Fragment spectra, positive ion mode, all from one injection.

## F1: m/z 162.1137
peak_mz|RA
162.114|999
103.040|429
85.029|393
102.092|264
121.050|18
The ion is C7H16NO3+. Observed at 0.3 min.
Peak assignments: 85.029 C4H5O2+ loss of C3H11NO | 102.092 C5H12NO+ loss of C2H4O2 | 103.040 C4H7O3+ loss of C3H9N | 162.114 precursor

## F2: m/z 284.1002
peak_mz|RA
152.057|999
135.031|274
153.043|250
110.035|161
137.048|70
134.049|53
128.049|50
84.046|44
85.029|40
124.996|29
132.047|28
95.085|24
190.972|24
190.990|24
Likely formula C10H13N5O5 ([M+H]+, ion C10H14N5O5+). Likely class: Purine nucleosides. Observed at 0.6 min.
Peak assignments: 84.046 C4H6NO+ | 85.029 C4H5O2+ loss of C6H9N5O3 | 110.035 C4H4N3O+ loss of C6H10N2O4 | 153.043 C5H5N4O2+ loss of C5H9NO3
Ranked candidates for C10H13N5O5 [M+H]+: 0.41 Guanosine, Nc1nc2c(ncn2C2OC(CO)C(O)C2O)c(=O)[nH]1 | 0.59 none of these

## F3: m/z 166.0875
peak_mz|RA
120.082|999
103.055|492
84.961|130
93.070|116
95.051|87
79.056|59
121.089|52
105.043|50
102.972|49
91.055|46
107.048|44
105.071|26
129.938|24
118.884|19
[M+H]+ of C9H11NO2: Phenylalanine, NC(Cc1ccccc1)C(=O)O. Observed at 0.8 min.
Peak assignments: 79.056 C6H7+ loss of C3H5NO2 | 91.055 C7H7+ benzyl/tropylium | 93.070 C7H9+ loss of C2H3NO2 | 95.051 C6H7O+ loss of C3H5NO | 103.055 C8H7+ loss of CH5NO2 | 107.048 C7H7O+ loss of C2H5NO | 120.082 C8H10N+ phenylalanine immonium
Ranked candidates for C9H11NO2 [M+H]+: 0.94 Phenylalanine, NC(Cc1ccccc1)C(=O)O | 0.06 none of these

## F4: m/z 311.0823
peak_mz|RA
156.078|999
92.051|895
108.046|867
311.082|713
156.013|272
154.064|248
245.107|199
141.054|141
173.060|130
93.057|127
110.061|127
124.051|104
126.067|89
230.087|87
The ion is C12H15N4O4S+. May be an in-source fragment. Observed at 2.7 min.
Peak assignments: 92.051 C6H6N+ | 108.046 C6H6NO+ | 110.061 C6H8NO+ | 124.051 C5H6N3O+ loss of C7H9NO3S | 126.067 C5H8N3O+ loss of C7H7NO3S | 156.013 C6H6NO2S+ loss of C6H9N3O2 | 156.078 C6H10N3O2+ loss of C6H5NO2S | 245.107 C12H13N4O2+ loss of H2O2S | 311.082 precursor

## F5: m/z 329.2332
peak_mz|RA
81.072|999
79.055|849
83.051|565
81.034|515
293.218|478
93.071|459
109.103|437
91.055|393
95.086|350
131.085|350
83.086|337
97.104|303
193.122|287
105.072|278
The ion is C18H33O5+. Observed at 3.0 min.
Peak assignments: 79.055 C6H7+ | 81.034 C5H5O+ | 81.072 C6H9+ | 83.051 C5H7O+ | 83.086 C6H11+ | 91.055 C7H7+ | 93.071 C7H9+ | 95.086 C7H11+ | 105.072 C8H9+ | 109.103 C8H13+ | 131.085 C10H11+ loss of C8H22O5

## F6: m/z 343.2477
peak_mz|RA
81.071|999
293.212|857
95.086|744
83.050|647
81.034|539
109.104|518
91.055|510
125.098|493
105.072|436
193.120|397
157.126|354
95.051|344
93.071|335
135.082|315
The ion is C19H35O5+. This ion alone may not settle the call. Observed at 3.3 min.
Peak assignments: 81.034 C5H5O+ | 81.071 C6H9+ | 83.050 C5H7O+ | 91.055 C7H7+ | 93.071 C7H9+ | 95.051 C6H7O+ | 95.086 C7H11+ | 105.072 C8H9+ | 109.104 C8H13+ | 125.098 C8H13O+ | 135.082 C9H11O+ | 293.212 C18H29O3+ loss of CH6O2

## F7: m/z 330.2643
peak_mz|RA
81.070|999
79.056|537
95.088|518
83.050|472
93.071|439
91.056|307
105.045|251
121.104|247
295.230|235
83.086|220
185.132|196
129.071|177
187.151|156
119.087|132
The ion is C18H36NO4+. Observed at 3.3 min.
Peak assignments: 79.056 C6H7+ | 81.070 C6H9+ | 83.050 C5H7O+ | 83.086 C6H11+ | 91.056 C7H7+ | 93.071 C7H9+ | 95.088 C7H11+ | 119.087 C9H11+ | 121.104 C9H13+ | 129.071 C10H9+ | 295.230 C18H31O3+ loss of H2O + NH3

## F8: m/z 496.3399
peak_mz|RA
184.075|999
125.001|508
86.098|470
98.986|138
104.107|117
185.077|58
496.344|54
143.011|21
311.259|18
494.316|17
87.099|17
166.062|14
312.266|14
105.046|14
The ion is C24H51NO7P+. Likely class: Glycerophospholipids. Observed at 3.5 min.
Peak assignments: 86.098 C5H12N+ | 98.986 H4O4P+ | 104.107 C5H14NO+ | 125.001 C2H6O4P+ | 184.075 C5H15NO4P+ | 496.344 precursor

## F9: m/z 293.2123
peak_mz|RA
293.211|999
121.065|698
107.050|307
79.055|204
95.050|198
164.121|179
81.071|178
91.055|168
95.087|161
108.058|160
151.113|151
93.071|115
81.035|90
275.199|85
The ion is C18H29O3+. Observed at 3.5 min.
Peak assignments: 79.055 C6H7+ | 81.035 C5H5O+ | 81.071 C6H9+ | 91.055 C7H7+ | 93.071 C7H9+ | 95.050 C6H7O+ loss of C12H22O2 | 95.087 C7H11+ loss of C11H18O3 | 107.050 C7H7O+ loss of C11H22O2 | 121.065 C8H9O+ loss of C10H20O2 | 151.113 C10H15O+ loss of C8H14O2 | 293.211 precursor
Ranked candidates for C18H28O3 [M+H]+: 0.15 FA 18:4+1O, CCC=CCC1C(=O)C=CC1CCCCCCCC(=O)O | 0.85 none of these

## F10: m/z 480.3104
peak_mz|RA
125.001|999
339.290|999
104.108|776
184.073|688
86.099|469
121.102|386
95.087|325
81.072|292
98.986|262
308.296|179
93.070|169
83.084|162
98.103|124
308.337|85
The ion is C23H47NO7P+. Observed at 3.6 min.
Peak assignments: 81.072 C6H9+ | 83.084 C6H11+ | 86.099 C5H12N+ | 93.070 C7H9+ | 95.087 C7H11+ | 98.986 H4O4P+ | 104.108 C5H14NO+ | 121.102 C9H13+ | 125.001 C2H6O4P+ | 184.073 C5H15NO4P+ | 308.296 C20H38NO+ loss of C3H9O6P | 308.337 C21H42N+ loss of C2H5O7P | 339.290 C21H39O3+ loss of C2H8NO4P

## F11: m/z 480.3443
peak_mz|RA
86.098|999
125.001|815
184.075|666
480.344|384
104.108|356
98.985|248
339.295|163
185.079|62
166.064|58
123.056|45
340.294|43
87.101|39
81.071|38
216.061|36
Likely formula C24H50NO6P ([M+H]+, ion C24H51NO6P+). Likely class: Glycerophospholipids. Observed at 3.6 min.
Peak assignments: 86.098 C5H12N+ | 98.985 H4O4P+ | 104.108 C5H14NO+ | 125.001 C2H6O4P+ | 166.064 C5H13NO3P+ | 339.295 C21H39O3+ loss of C3H12NO3P | 480.344 precursor

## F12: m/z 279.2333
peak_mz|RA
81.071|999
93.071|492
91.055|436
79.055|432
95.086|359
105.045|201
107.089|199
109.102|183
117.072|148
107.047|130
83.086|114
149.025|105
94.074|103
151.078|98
The ion is C18H31O2+. Observed at 3.6 min.
Peak assignments: 79.055 C6H7+ | 81.071 C6H9+ loss of C12H22O2 | 83.086 C6H11+ loss of C12H20O2 | 91.055 C7H7+ loss of C11H24O2 | 93.071 C7H9+ loss of C11H22O2 | 95.086 C7H11+ loss of C11H20O2 | 109.102 C8H13+ loss of C10H18O2 | 117.072 C9H9+ loss of C9H22O2 | 151.078 C9H11O2+ loss of C9H20

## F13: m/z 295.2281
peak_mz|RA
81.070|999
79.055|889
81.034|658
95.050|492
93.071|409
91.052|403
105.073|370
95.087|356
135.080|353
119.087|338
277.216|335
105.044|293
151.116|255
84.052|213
The ion is C18H31O3+. Observed at 3.8 min.
Peak assignments: 79.055 C6H7+ | 81.034 C5H5O+ | 81.070 C6H9+ | 93.071 C7H9+ | 95.050 C6H7O+ | 95.087 C7H11+ | 119.087 C9H11+ loss of C9H20O3 | 135.080 C9H11O+ loss of C9H20O2 | 277.216 C18H29O2+ loss of H2O

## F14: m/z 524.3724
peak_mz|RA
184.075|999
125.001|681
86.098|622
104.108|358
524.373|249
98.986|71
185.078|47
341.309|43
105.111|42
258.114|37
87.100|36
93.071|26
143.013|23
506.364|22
The ion is C26H55NO7P+. Likely class: Glycerophospholipids. Observed at 3.8 min.
Peak assignments: 86.098 C5H12N+ | 98.986 H4O4P+ | 104.108 C5H14NO+ | 125.001 C2H6O4P+ | 184.075 C5H15NO4P+ | 341.309 C21H41O3+ loss of C5H14NO4P | 524.373 precursor

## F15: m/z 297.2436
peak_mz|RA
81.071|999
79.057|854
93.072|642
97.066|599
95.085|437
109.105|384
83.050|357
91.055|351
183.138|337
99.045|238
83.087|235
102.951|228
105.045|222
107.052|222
The ion is C18H33O3+. Observed at 3.8 min.
Peak assignments: 79.057 C6H7+ | 81.071 C6H9+ | 83.050 C5H7O+ | 83.087 C6H11+ | 91.055 C7H7+ | 93.072 C7H9+ | 95.085 C7H11+ | 97.066 C6H9O+ | 99.045 C5H7O2+ loss of C13H26O | 107.052 C7H7O+ loss of C11H26O2 | 183.138 C11H19O2+ loss of C7H14O

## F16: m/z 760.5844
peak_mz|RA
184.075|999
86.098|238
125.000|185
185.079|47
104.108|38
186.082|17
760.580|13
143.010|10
The ion is C42H83NO8P+. Likely class: Glycerophospholipids. Observed at 4.1 min.
Peak assignments: 86.098 C5H12N+ | 125.000 C2H6O4P+ | 184.075 C5H15NO4P+

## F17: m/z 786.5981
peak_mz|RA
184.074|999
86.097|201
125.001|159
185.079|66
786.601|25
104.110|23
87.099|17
The ion is C44H85NO8P+. Observed at 4.5 min.
Peak assignments: 86.097 C5H12N+ | 125.001 C2H6O4P+ | 184.074 C5H15NO4P+ | 786.601 precursor

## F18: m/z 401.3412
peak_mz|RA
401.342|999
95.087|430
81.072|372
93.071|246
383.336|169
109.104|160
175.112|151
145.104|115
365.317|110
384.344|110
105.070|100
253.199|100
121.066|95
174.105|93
The ion is C27H45O2+. Observed at 4.5 min.
Peak assignments: 81.072 C6H9+ | 93.071 C7H9+ | 95.087 C7H11+ | 105.070 C8H9+ | 109.104 C8H13+ | 121.066 C8H9O+ | 145.104 C11H13+ | 175.112 C12H15O+ | 383.336 C27H43O+ loss of H2O | 401.342 precursor
Ranked candidates for C27H44O2 [M+H]+: 0.30 alfacalcidol, C=C1C(=CC=C2CCCC3(C)C2CCC3C(C)CCCC(C)C)CC(O)CC1O | 0.12 7-Oxocholesterol, CC(C)CCCC(C)C1CCC2C3C(=O)C=C4CC(O)CCC4(C)C3CCC12C | 0.05 cholesta-5,7-dien-3beta,25-diol, CC(CCCC(C)(C)O)C1CCC2C3=CC=C4CC(O)CCC4(C)C3CCC21C | 0.53 none of these

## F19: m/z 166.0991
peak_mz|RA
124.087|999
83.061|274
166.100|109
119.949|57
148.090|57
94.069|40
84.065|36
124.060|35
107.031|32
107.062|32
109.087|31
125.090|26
Likely formula C8H11N3O ([M+H]+, ion C8H12N3O+). Likely class: Organonitrogen compounds. Observed at 5.1 min.
Peak assignments: 83.061 C4H7N2+ loss of C4H5NO | 124.087 C6H10N3+ loss of C2H2O | 148.090 C8H10N3+ loss of H2O | 166.100 precursor
Ranked candidates for C8H11N3O [M+H]+: 0.05 N-(4,6-dimethylpyrimidin-2-yl)acetamide, CC(=O)Nc1nc(C)cc(C)n1 | 0.05 N-(2,5-dimethylpyrimidin-4-yl)acetamide, CC(=O)Nc1nc(C)ncc1C (in silico) | 0.90 none of these

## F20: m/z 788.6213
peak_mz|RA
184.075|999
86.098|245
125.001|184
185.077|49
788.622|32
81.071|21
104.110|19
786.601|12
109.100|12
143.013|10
[M+H]+ of PC 36:1, C44H86NO8P. Observed at 5.3 min.
Peak assignments: 86.098 C5H12N+ | 125.001 C2H6O4P+ | 184.075 C5H15NO4P+ | 788.622 precursor

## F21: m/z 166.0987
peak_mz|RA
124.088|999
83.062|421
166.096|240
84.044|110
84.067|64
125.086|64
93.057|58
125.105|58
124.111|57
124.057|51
Likely formula C8H11N3O ([M+H]+, ion C8H12N3O+). Likely class: Organonitrogen compounds. Observed at 5.6 min.
Peak assignments: 83.062 C4H7N2+ loss of C4H5NO | 84.044 C4H6NO+ loss of C4H6N2 | 124.088 C6H10N3+ loss of C2H2O
Ranked candidates for C8H11N3O [M+H]+: 0.05 N-(4,6-dimethylpyrimidin-2-yl)acetamide, CC(=O)Nc1nc(C)cc(C)n1 | 0.05 N-(2,5-dimethylpyrimidin-4-yl)acetamide, CC(=O)Nc1nc(C)ncc1C (in silico) | 0.90 none of these

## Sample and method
Acquired on: maXis
Run type: pooled QC
Data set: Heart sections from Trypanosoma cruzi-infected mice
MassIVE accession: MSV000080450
